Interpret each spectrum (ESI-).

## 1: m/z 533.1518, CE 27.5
{"data": [[57.0345, 7, "C3H5O-"], [59.0139, 18, "C2H3O2-"], [71.0139, 21, "C3H3O2-"], [72.9932, 6, "C2HO3-"], [75.0088, 33, "C2H3O3-"], [85.0296, 21, "C4H5O2-"], [87.0088, 13, "C3H3O3-"], [89.0246, 9, "C3H5O3-"], [96.9602, 19], [99.0092, 7, "C4H3O3-"], [101.0246, 6, "C4H5O3-"], [120.0125, 3], [129.0194, 16, "C5H5O4-"], [134.0375, 56, "C8H6O2-•"], [135.0448, 4, "C8H7O2-"], [137.0245, 7, "C7H5O3-"], [149.0609, 22, "C9H9O2-"], [159.0295, 3], [175.0397, 4, "C10H7O3-"], [177.0406, 88, "C6H9O6-"], [178.0275, 25, "C9H6O4-•"], [193.0507, 100, "C10H9O4-"], [195.0511, 6, "C6H11O7-"], [223.0617, 6, "C11H11O5-"], [353.0877, 11, "C16H17O9-"], [355.1013, 9], [371.0990, 10, "C16H19O10-"], [533.1508, 100, "C22H29O15- precursor"]]}
Identity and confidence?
C22H29O15-; most likely C22H30O15 as [M-H]-. No structure assigned.
Ranked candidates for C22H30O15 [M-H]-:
- COc1cc(C=CC(=O)OCC(O)C(O)C(O)C(O)C(=O)O)ccc1OC1OC(CO)C(O)C(O)C1O (in silico): 11%
- something else: 89%

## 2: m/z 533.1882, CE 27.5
{"data": [[59.0138, 15, "C2H3O2-"], [61.9884, 4], [71.0139, 14, "C3H3O2-"], [73.0297, 3], [85.0296, 7, "C4H5O2-"], [87.0089, 4, "C3H3O3-"], [89.0245, 26, "C3H5O3-"], [96.9602, 6], [97.0295, 4], [99.0088, 4], [101.0245, 6, "C4H5O3-"], [109.0296, 100, "C6H5O2-"], [113.0245, 5, "C5H5O3-"], [125.0246, 4, "C6H5O3-"], [129.0197, 5, "C5H5O4-"], [131.0354, 4, "C5H7O4-"], [134.0376, 9], [135.0458, 5, "C8H7O2-"], [137.0607, 5, "C8H9O2-"], [147.0461, 3], [148.0532, 3], [149.0457, 47, "C5H9O5-"], [153.0559, 8, "C8H9O3-"], [164.0715, 6], [167.0349, 7, "C8H7O4-"], [179.0559, 5, "C6H11O6-"], [193.0508, 15, "C10H9O4-"], [473.1671, 31, "C21H29O12-"]]}
Which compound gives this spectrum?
Ion formula C23H33O14-; adduct and structure open.

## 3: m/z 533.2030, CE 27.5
{"data": [[59.0138, 100, "C2H3O2-"], [239.0713, 5, "C15H11O3-"], [254.0952, 3], [269.1183, 7, "C17H17O3-"]]}
Best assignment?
Ion formula probably C27H33O11-.

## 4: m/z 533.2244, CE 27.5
{"data": [[59.0139, 52, "C2H3O2-"], [71.0139, 15, "C3H3O2-"], [73.0295, 9, "C3H5O2-"], [85.0295, 4], [87.0088, 3], [89.0245, 31, "C3H5O3-"], [101.0245, 7, "C4H5O3-"], [113.0245, 3], [131.0351, 8, "C5H7O4-"], [137.0244, 3], [149.0457, 100, "C5H9O5-"], [150.0491, 2], [315.1809, 3]]}
What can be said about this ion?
Ion formula C24H37O13-; adduct and structure open. Class: Prenol lipids.

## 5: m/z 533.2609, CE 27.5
{"data": [[57.0345, 100, "C3H5O-"], [59.0139, 88, "C2H3O2-"], [71.0139, 22, "C3H3O2-"], [73.0296, 9, "C3H5O2-"], [81.0345, 2], [83.0141, 5, "C4H3O2-"], [85.0296, 11, "C4H5O2-"], [89.0246, 6, "C3H5O3-"], [96.9600, 2], [99.0090, 3], [99.0453, 92, "C5H7O2-"], [100.0487, 2], [101.0246, 39, "C4H5O3-"], [113.0246, 11, "C5H5O3-"], [119.0348, 2], [125.0246, 23, "C6H5O3-"], [143.0353, 5, "C6H7O4-"], [159.0299, 3], [161.0459, 8, "C6H9O5-"], [187.1129, 2], [227.1658, 5, "C13H23O3-"], [285.0415, 2], [311.0557, 5], [371.2065, 2], [389.2186, 17, "C19H33O8-"], [431.2293, 10, "C21H35O9-"], [471.2589, 3], [533.2587, 16, "C25H41O12- precursor"]]}
Annotation?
C25H41O12-; most likely C25H42O12 as [M-H]-. No structure assigned.

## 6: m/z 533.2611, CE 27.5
{"data": [[57.0345, 60, "C3H5O-"], [59.0139, 100, "C2H3O2-"], [71.0139, 22, "C3H3O2-"], [73.0295, 7, "C3H5O2-"], [81.0347, 2], [83.0139, 4, "C4H3O2-"], [85.0295, 7, "C4H5O2-"], [87.0089, 2], [89.0245, 14, "C3H5O3-"], [95.0139, 2], [96.9602, 2], [99.0453, 83, "C5H7O2-"], [100.0488, 2], [101.0245, 28, "C4H5O3-"], [113.0246, 15, "C5H5O3-"], [119.0349, 6, "C4H7O4-"], [125.0246, 31, "C6H5O3-"], [143.0349, 4, "C6H7O4-"], [161.0462, 6, "C6H9O5-"], [227.1668, 4], [371.2072, 16, "C19H31O7-"], [372.2091, 2], [389.2180, 28, "C19H33O8-"], [431.2287, 12, "C21H35O9-"], [471.2596, 3], [533.2623, 13, "C25H41O12- precursor"]]}
Annotation?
Ion formula C25H41O12-; adduct and structure open.

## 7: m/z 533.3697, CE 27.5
{"data": [[59.0139, 100, "C2H3O2-"], [61.9884, 3], [71.0139, 6, "C3H3O2-"], [85.0295, 3], [101.0245, 4], [113.0247, 4], [329.3061, 3], [473.3490, 7, "C26H49O7-"], [491.3598, 5, "C26H51O8-"], [497.0797, 3]]}
What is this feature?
Ion formula C28H53O9-; adduct and structure open.

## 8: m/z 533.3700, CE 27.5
{"data": [[59.0138, 100, "C2H3O2-"], [71.0139, 5, "C3H3O2-"], [83.0141, 2], [85.0297, 3], [101.0247, 3], [113.0247, 7, "C5H5O3-"], [329.3065, 3], [473.3487, 15, "C26H49O7-"], [491.3600, 5, "C26H51O8-"]]}
Identity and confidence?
Ion formula C28H53O9-; adduct and structure open.

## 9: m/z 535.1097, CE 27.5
{"data": [[57.0345, 9, "C3H5O-"], [59.0139, 100, "C2H3O2-"], [61.9884, 15], [71.0139, 43, "C3H3O2-"], [73.0294, 21, "C3H5O2-"], [75.0088, 14, "C2H3O3-"], [83.0141, 10, "C4H3O2-"], [85.0296, 22, "C4H5O2-"], [89.0245, 23, "C3H5O3-"], [101.0245, 27, "C4H5O3-"], [107.0140, 15], [113.0248, 16, "C5H5O3-"], [122.0612, 10], [135.0303, 35, "C4H7O5-"], [135.0456, 54, "C8H7O2-"], [151.0039, 73], [152.0719, 16], [185.1187, 12], [287.0573, 55, "C15H11O6-"], [287.0927, 13, "C16H15O5-"], [293.0932, 11], [355.2507, 10], [373.2600, 18], [387.2391, 10], [459.1794, 8], [475.2920, 9], [491.1165, 16], [503.1678, 17]]}
Which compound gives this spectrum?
Ion formula C24H23O14-; adduct and structure open. Class: Flavonoids.

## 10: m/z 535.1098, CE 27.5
{"data": [[57.0345, 8, "C3H5O-"], [59.0139, 100, "C2H3O2-"], [61.9883, 17], [65.0033, 12, "C4HO-"], [71.0139, 44, "C3H3O2-"], [73.0295, 18, "C3H5O2-"], [75.0088, 16, "C2H3O3-"], [83.0139, 13, "C4H3O2-"], [85.0296, 16, "C4H5O2-"], [89.0246, 19, "C3H5O3-"], [101.0245, 25, "C4H5O3-"], [107.0140, 17], [113.0246, 14, "C5H5O3-"], [122.0614, 8], [135.0301, 36, "C4H7O5-"], [135.0454, 72, "C8H7O2-"], [151.0038, 98], [152.0720, 15], [287.0570, 71, "C15H11O6-"], [287.0920, 13, "C16H15O5-"], [293.0928, 10], [355.2489, 8], [373.2586, 17], [460.1898, 8], [475.2949, 13], [491.1185, 28], [503.1662, 13], [504.1757, 11]]}
What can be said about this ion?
Ion formula C24H23O14-; adduct and structure open.

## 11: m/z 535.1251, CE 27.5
{"data": [[59.0138, 7, "C2H3O2-"], [71.0139, 2], [96.9932, 3], [129.0194, 3], [147.0091, 5], [169.0301, 2], [179.0351, 15, "C9H7O4-"], [183.0452, 2], [199.0396, 2], [207.0300, 56, "C10H7O5-"], [211.0399, 4], [222.0535, 53, "C11H10O5-•"], [227.0352, 7, "C13H7O4-"], [237.0770, 100, "C12H13O5-"], [238.0798, 4], [239.0349, 3], [240.0430, 2], [255.0299, 17], [283.0250, 22], [284.0327, 9], [296.0324, 3], [297.0414, 6, "C16H9O6-"], [298.0484, 23, "C16H10O6-•"], [299.0551, 4], [312.0285, 3], [326.0439, 9], [327.0513, 3], [519.2531, 3]]}
Best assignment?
Ion C28H23O11-; neutral C28H24O11, RDBE 17; structure open.

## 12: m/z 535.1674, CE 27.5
{"data": [[59.0138, 10, "C2H3O2-"], [61.9885, 2], [71.0139, 4, "C3H3O2-"], [75.0088, 3], [85.0298, 2], [89.0246, 5, "C3H5O3-"], [96.9602, 5], [101.0247, 3], [139.0039, 96], [151.0039, 2], [153.0197, 3], [154.0273, 85, "C7H6O4-•"], [169.0508, 100, "C8H9O4-"], [195.0511, 3], [225.0769, 13, "C11H13O5-"], [300.0304, 3], [331.1040, 7, "C14H19O9-"], [373.1139, 11, "C16H21O10-"], [454.0828, 5], [535.1624, 2, "C22H31O15- precursor"]]}
What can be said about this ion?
Ion formula C22H31O15-; adduct and structure open.

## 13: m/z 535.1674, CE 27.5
{"data": [[59.0138, 10, "C2H3O2-"], [61.9885, 2], [71.0139, 4, "C3H3O2-"], [75.0088, 3], [85.0298, 2], [89.0246, 5, "C3H5O3-"], [96.9602, 5], [101.0247, 3], [139.0039, 96], [151.0039, 2], [153.0197, 3], [154.0273, 85, "C7H6O4-•"], [169.0508, 100, "C8H9O4-"], [195.0511, 3], [225.0769, 13, "C11H13O5-"], [300.0304, 3], [331.1040, 7, "C14H19O9-"], [373.1139, 11, "C16H21O10-"], [454.0828, 5], [535.1624, 2, "C22H31O15- precursor"]]}
What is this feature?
Ion formula C22H31O15-; adduct and structure open.

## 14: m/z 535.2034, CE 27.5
{"data": [[57.0345, 10, "C3H5O-"], [59.0138, 89, "C2H3O2-"], [71.0138, 41, "C3H3O2-"], [72.9930, 6, "C2HO3-"], [73.0295, 10, "C3H5O2-"], [75.0087, 7, "C2H3O3-"], [85.0295, 16, "C4H5O2-"], [89.0245, 38, "C3H5O3-"], [99.0453, 12, "C5H7O2-"], [101.0246, 25, "C4H5O3-"], [113.0247, 18, "C5H5O3-"], [119.0350, 17, "C4H7O4-"], [125.0243, 4, "C6H5O3-"], [135.0298, 5, "C4H7O5-"], [135.1179, 9, "C10H15-"], [143.0344, 4], [149.0455, 16, "C5H9O5-"], [161.0453, 6, "C6H9O5-"], [161.0980, 5, "C11H13O-"], [179.0556, 8, "C6H11O6-"], [179.1078, 53, "C11H15O2-"], [223.0976, 100, "C12H15O4-"], [313.0701, 4], [355.1377, 8], [403.1603, 49], [404.1621, 4], [415.2346, 4], [535.2012, 67, "C23H35O14- precursor"]]}
What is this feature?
C23H35O14-; most likely C23H36O14 as [M-H]-. No structure assigned.

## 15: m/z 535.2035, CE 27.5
{"data": [[58.0059, 5], [59.0138, 100, "C2H3O2-"], [61.9884, 6], [71.0138, 57, "C3H3O2-"], [72.9930, 4, "C2HO3-"], [73.0295, 6, "C3H5O2-"], [75.0085, 5, "C2H3O3-"], [83.0137, 4], [85.0296, 13, "C4H5O2-"], [87.0086, 4, "C3H3O3-"], [89.0245, 86, "C3H5O3-"], [95.0137, 4, "C5H3O2-"], [99.0448, 4, "C5H7O2-"], [101.0245, 30, "C4H5O3-"], [113.0247, 25, "C5H5O3-"], [119.0351, 31, "C4H7O4-"], [131.0353, 6, "C5H7O4-"], [135.1176, 5, "C10H15-"], [143.0349, 6, "C6H7O4-"], [149.0456, 34, "C5H9O5-"], [161.0462, 7, "C6H9O5-"], [179.0562, 23, "C6H11O6-"], [179.1079, 50, "C11H15O2-"], [223.0978, 67, "C12H15O4-"], [339.0494, 5], [357.0984, 11], [403.1603, 41], [535.2014, 66, "C23H35O14- precursor"]]}
Best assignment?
C23H35O14-; most likely C23H36O14 as [M-H]-. No structure assigned.

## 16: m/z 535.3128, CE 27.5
{"data": [[55.0189, 1, "C3H3O-"], [57.0346, 2, "C3H5O-"], [59.0139, 19, "C2H3O2-"], [61.9882, 1], [71.0139, 10, "C3H3O2-"], [72.9931, 1, "C2HO3-"], [73.0296, 3, "C3H5O2-"], [75.0088, 1, "C2H3O3-"], [83.0140, 2, "C4H3O2-"], [85.0296, 4, "C4H5O2-"], [87.0088, 1, "C3H3O3-"], [88.9881, 1, "C2HO4-"], [89.0245, 5, "C3H5O3-"], [99.0088, 1, "C4H3O3-"], [101.0246, 7, "C4H5O3-"], [113.0246, 4, "C5H5O3-"], [119.0349, 1, "C4H7O4-"], [125.0971, 1, "C8H13O-"], [149.0242, 1, "C8H5O3-"], [161.0455, 1, "C6H9O5-"], [171.1030, 4, "C9H15O3-"], [213.0923, 4, "C14H13O2-"], [331.1183, 1], [355.2495, 4, "C20H35O5-"], [373.2598, 13, "C20H37O6-"], [475.2921, 2, "C24H43O9-"], [517.3032, 2, "C26H45O10-"], [535.3129, 100, "C26H47O11- precursor"]]}
What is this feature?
Ion formula C26H47O11-; adduct and structure open.

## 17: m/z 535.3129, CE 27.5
{"data": [[57.0345, 4, "C3H5O-"], [59.0139, 24, "C2H3O2-"], [61.9884, 3], [71.0139, 12, "C3H3O2-"], [73.0296, 4, "C3H5O2-"], [83.0139, 2, "C4H3O2-"], [85.0296, 6, "C4H5O2-"], [87.0089, 2, "C3H3O3-"], [89.0245, 7, "C3H5O3-"], [101.0246, 7, "C4H5O3-"], [109.0296, 4, "C6H5O2-"], [113.0246, 5, "C5H5O3-"], [119.0349, 2, "C4H7O4-"], [125.0245, 6, "C6H5O3-"], [125.0972, 2, "C8H13O-"], [257.0819, 9, "C15H13O4-"], [269.0815, 3, "C16H13O4-"], [287.0928, 3, "C16H15O5-"], [299.0923, 2], [313.0639, 2], [327.2162, 2], [331.0813, 2], [355.2491, 5, "C20H35O5-"], [373.2598, 16, "C20H37O6-"], [387.2385, 2, "C20H35O7-"], [475.2903, 2], [517.2996, 2], [535.3132, 100, "C26H47O11- precursor"]]}
Which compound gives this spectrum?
Ion formula C26H47O11-; adduct and structure open.

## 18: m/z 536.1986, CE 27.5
{"data": [[59.0139, 32, "C2H3O2-"], [61.9884, 100], [71.0138, 3], [89.0247, 3]]}
What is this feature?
The ion is best explained as C22H34NO14-.

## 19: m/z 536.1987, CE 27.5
{"data": [[59.0139, 37, "C2H3O2-"], [61.9884, 100], [71.0138, 5, "C3H3O2-"], [73.0297, 2], [89.0245, 5, "C3H5O3-"], [101.0248, 3], [113.0245, 2]]}
Annotation?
The ion is best explained as C22H34NO14-.

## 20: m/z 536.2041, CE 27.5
{"data": [[59.0139, 5, "C2H3O2-"], [80.0506, 11, "C5H6N-"], [104.0507, 5, "C7H6N-"], [106.0664, 5, "C7H8N-"], [107.0378, 5], [122.0613, 31, "C7H8NO-"], [134.0613, 15, "C8H8NO-"], [152.0718, 65, "C8H10NO2-"], [180.0667, 9, "C9H10NO3-"], [188.0717, 25, "C11H10NO2-"], [211.0875, 6, "C13H11N2O-"], [225.1034, 7, "C14H13N2O-"], [227.1191, 7, "C14H15N2O-"], [245.1294, 6, "C14H17N2O2-"], [253.0982, 15, "C15H13N2O2-"], [267.1137, 7, "C16H15N2O2-"], [277.0981, 5, "C17H13N2O2-"], [279.0778, 6, "C16H11N2O3-"], [279.1136, 4, "C17H15N2O2-"], [293.0936, 5, "C17H13N2O3-"], [294.1010, 5], [295.1088, 46, "C17H15N2O3-"], [307.1089, 18, "C18H15N2O3-"], [460.1880, 100, "C26H26N3O5-"], [461.1910, 9], [504.1779, 98, "C27H26N3O7-"], [505.1812, 10], [536.2038, 15, "C28H30N3O8- precursor"]]}
Which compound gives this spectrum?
C28H30N3O8-; most likely C28H31N3O8 as [M-H]-. No structure assigned.

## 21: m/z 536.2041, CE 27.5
{"data": [[59.0139, 8, "C2H3O2-"], [61.9884, 6], [80.0506, 10, "C5H6N-"], [106.0664, 5, "C7H8N-"], [107.0380, 5], [122.0613, 29, "C7H8NO-"], [134.0613, 14, "C8H8NO-"], [148.0411, 5, "C8H6NO2-"], [152.0718, 57, "C8H10NO2-"], [180.0665, 7, "C9H10NO3-"], [188.0719, 24, "C11H10NO2-"], [211.0881, 5, "C13H11N2O-"], [225.1037, 6, "C14H13N2O-"], [227.1190, 6, "C14H15N2O-"], [245.1300, 6, "C14H17N2O2-"], [253.0983, 13, "C15H13N2O2-"], [265.0985, 5, "C16H13N2O2-"], [267.1148, 6, "C16H15N2O2-"], [277.0974, 5], [279.0777, 6, "C16H11N2O3-"], [294.1018, 5], [295.1089, 44, "C17H15N2O3-"], [307.1089, 17, "C18H15N2O3-"], [460.1881, 100, "C26H26N3O5-"], [461.1910, 10], [504.1781, 99, "C27H26N3O7-"], [505.1814, 10], [536.2020, 14, "C28H30N3O8- precursor"]]}
Annotation?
C28H30N3O8-; most likely C28H31N3O8 as [M-H]-. No structure assigned.

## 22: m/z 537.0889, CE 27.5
{"data": [[57.0346, 4], [59.0139, 26, "C2H3O2-"], [60.9932, 17, "CHO3-"], [71.0139, 17, "C3H3O2-"], [73.0296, 9, "C3H5O2-"], [75.0090, 3], [83.0141, 4], [85.0297, 9, "C4H5O2-"], [88.9881, 98, "C2HO4-"], [89.0247, 9, "C3H5O3-"], [99.0092, 2], [101.0246, 16, "C4H5O3-"], [113.0246, 8, "C5H5O3-"], [119.0354, 5, "C4H7O4-"], [133.0300, 2], [161.0459, 2], [201.1141, 2], [245.1755, 7], [284.0330, 39, "C15H8O6-•"], [285.0406, 98, "C15H9O6-"], [286.0460, 3], [375.2756, 7], [389.2555, 10], [405.1731, 2], [405.2522, 4], [407.2291, 5], [447.0933, 100, "C21H19O11-"], [448.0952, 7]]}
Best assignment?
Ion formula probably C23H21O15-.

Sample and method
Species named by the depositors: Amorpha fruticosa
Acquired on: Q Exactive
Dataset: Reference metabolome of Amorpha fruticosa, several tissues, redundant spectra removed
